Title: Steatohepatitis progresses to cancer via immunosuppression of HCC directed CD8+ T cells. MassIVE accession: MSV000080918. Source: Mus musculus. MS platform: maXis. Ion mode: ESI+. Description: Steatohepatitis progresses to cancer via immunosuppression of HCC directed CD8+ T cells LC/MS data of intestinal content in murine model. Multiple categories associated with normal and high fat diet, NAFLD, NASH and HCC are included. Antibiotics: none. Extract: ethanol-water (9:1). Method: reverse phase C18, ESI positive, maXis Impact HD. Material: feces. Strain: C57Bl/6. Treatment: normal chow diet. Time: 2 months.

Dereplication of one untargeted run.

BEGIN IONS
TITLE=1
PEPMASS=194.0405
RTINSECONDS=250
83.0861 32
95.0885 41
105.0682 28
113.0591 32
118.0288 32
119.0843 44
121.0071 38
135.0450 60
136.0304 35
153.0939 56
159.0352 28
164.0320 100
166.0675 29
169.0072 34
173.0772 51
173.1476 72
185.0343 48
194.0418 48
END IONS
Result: No annotation.

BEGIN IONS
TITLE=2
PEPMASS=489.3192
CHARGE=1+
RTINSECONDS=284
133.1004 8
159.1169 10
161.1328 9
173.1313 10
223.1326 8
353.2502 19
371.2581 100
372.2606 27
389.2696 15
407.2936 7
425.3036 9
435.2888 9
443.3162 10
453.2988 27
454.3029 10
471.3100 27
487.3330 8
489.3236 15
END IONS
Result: The ion is C29H45O6+.
Assigned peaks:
  133.1004 C10H13+
  159.1169 C12H15+
  161.1328 C12H17+
  173.1313 C13H17+
  223.1326 C13H19O3+
  371.2581 C24H35O3+
  389.2696 C24H37O4+
  407.2936 C28H39O2+
  425.3036 C28H41O3+
  435.2888 C29H39O3+
  443.3162 C28H43O4+
  453.2988 C29H41O4+
  471.3100 C29H43O5+
  489.3236 C29H45O6+ (precursor)

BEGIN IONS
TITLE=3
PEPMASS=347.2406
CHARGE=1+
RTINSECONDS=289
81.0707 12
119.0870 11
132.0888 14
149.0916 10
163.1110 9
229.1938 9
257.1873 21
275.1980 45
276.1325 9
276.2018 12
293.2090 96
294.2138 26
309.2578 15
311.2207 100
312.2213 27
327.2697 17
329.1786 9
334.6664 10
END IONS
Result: Likely formula C18H34O6 ([M+H]+, ion C18H35O6+). Likely class: Fatty Acyls.
Possible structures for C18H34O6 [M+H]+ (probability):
  Phloionic acid, O=C(O)CCCCCCCC(O)C(O)CCCCCCCC(=O)O 0.46
  13-(2,3-dihydroxycyclopentyl)-6,7-dihydroxytridecanoic acid, O=C(O)CCCCC(O)C(O)CCCCCCC1CCC(O)C1O 0.03
  not listed 0.51
Assigned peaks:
  81.0707 C6H9+
  163.1110 C11H15O+
  229.1938 C17H25+
  257.1873 C18H25O+
  275.1980 C18H27O2+
  293.2090 C18H29O3+
  311.2207 C18H31O4+
